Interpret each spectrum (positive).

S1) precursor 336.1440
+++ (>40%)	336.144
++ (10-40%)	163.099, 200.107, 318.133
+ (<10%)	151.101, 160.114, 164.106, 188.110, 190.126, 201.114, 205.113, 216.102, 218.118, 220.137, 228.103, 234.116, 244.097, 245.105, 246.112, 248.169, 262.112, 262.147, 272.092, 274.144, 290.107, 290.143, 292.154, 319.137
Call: Likely formula C17H21NO6 ([M+H]+, ion C17H22NO6+). Retention 0.7 min.
Annotated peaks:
163.099 C10H13NO+•
200.107 C13H14NO+ (loss of C4H8O5)
201.114 C10H17O4+ (loss of C7H5NO2)
216.102 C13H14NO2+ (loss of C4H8O4)
218.118 C13H16NO2+ (loss of C4H6O4)
228.103 C14H14NO2+ (loss of C3H8O4)
244.097 C14H14NO3+ (loss of C3H8O3)
246.112 C14H16NO3+ (loss of C3H6O3)
272.092 C15H14NO4+ (loss of C2H8O2)
274.144 C16H20NO3+ (loss of CH2O3)
292.154 C16H22NO4+ (loss of CO2)
318.133 C17H20NO5+ (loss of H2O)
336.144 precursor

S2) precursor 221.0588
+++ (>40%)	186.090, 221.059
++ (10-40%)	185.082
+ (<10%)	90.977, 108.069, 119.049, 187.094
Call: Likely formula C10H9ClN4 ([M+H]+, ion C10H10ClN4+). Retention 1.0 min.
Annotated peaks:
185.082 C10H9N4+ (loss of HCl)
186.090 C10H10N4+•
221.059 precursor
Ranked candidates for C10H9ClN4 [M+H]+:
4-N-(5-chloropyrimidin-2-yl)benzene-1,4-diamine, Nc1ccc(Nc2ncc(Cl)cn2)cc1, p=0.27
Nc1ccc(Nc2nccc(Cl)n2)cc1 (in silico), p=0.12
4-N-(6-chloropyridazin-3-yl)benzene-1,4-diamine, Nc1ccc(Nc2ccc(Cl)nn2)cc1, p=0.03
none of these, p=0.58

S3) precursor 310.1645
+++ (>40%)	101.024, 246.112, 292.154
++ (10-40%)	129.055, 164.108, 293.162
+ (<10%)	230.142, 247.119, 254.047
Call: Ion formula C16H24NO5+; adduct and structure open. Retention 1.5 min.
Annotated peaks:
101.024 C4H5O3+
129.055 C6H9O3+ (loss of C10H15NO2)
164.108 C10H14NO+ (loss of C6H10O4)
246.112 C14H16NO3+ (loss of C2H8O2)
292.154 C16H22NO4+ (loss of H2O)
293.162 C16H23NO4+•

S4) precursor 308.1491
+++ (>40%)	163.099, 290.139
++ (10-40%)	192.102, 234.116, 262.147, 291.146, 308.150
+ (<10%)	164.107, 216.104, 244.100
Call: Ion formula C16H22NO5+; adduct and structure open. Retention 1.6 min.
Annotated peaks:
163.099 C10H13NO+•
164.107 C10H14NO+ (loss of C6H8O4)
192.102 C11H14NO2+ (loss of C5H8O3)
290.139 C16H20NO4+ (loss of H2O)
291.146 C16H21NO4+•
308.150 precursor

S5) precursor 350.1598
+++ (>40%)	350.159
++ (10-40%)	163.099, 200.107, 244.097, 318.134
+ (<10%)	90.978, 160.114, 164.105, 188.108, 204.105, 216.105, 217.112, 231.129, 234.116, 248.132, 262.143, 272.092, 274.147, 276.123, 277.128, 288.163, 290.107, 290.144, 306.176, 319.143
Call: Likely formula C18H23NO6 ([M+H]+, ion C18H24NO6+). Retention 1.7 min.
Annotated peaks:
163.099 C10H13NO+•
188.108 C12H14NO+ (loss of C6H10O5)
200.107 C13H14NO+ (loss of C5H10O5)
244.097 C14H14NO3+ (loss of C4H10O3)
262.143 C15H20NO3+ (loss of C3H4O3)
272.092 C15H14NO4+ (loss of C3H10O2)
276.123 C15H18NO4+ (loss of C3H6O2)
318.134 C17H20NO5+ (loss of CH4O)
319.143 C17H21NO5+•
350.159 precursor

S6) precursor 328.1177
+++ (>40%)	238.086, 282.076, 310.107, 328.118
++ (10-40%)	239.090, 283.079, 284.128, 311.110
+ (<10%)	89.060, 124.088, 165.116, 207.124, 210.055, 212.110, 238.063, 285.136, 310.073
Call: Likely formula C18H17NO5 ([M+H]+, ion C18H18NO5+). Retention 2.0 min.
Annotated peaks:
210.055 C13H8NO2+ (loss of C5H10O3)
238.086 C15H12NO2+ (loss of C3H6O3)
282.076 C16H12NO4+ (loss of C2H6O)
284.128 C17H18NO3+ (loss of CO2)
310.107 C18H16NO4+ (loss of H2O)
328.118 precursor

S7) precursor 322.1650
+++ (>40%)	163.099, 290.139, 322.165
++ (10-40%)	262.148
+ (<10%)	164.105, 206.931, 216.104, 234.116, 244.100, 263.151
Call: Ion formula C17H24NO5+; adduct and structure open. Retention 2.1 min.
Annotated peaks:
163.099 C10H13NO+•
290.139 C16H20NO4+ (loss of CH4O)
322.165 precursor

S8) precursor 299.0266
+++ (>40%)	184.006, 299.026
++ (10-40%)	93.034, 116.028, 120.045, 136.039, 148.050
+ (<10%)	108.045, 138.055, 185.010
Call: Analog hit: sulfamethizole | Cc1nnc(NS(=O)(=O)c2ccc(N)cc2)s1 | [M+H]+ | delta +27.9949 | +CO. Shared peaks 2, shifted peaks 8. Formula C10H10N4O3S2, [M+H]+. Treat the relationship as a lead only. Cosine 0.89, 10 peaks. Retention 2.4 min.
Annotated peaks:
93.034 C6H5O+
108.045 C6H6NO+ (loss of C4H5N3O2S2)
116.028 C3H6N3S+ (loss of C7H5NO3S)
120.045 C7H6NO+ (loss of C3H5N3O2S2)
136.039 C7H6NO2+ (loss of C3H5N3OS2)
138.055 C7H8NO2+ (loss of C3H3N3OS2)
148.050 C7H6N3O+ (loss of C3H5NO2S2)
184.006 C7H6NO3S+ (loss of C3H5N3S)
299.026 precursor

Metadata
Instrument: Q Exactive
Preparation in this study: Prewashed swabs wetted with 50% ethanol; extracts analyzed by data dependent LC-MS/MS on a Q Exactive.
This injection: run type: pooled QC
Dataset: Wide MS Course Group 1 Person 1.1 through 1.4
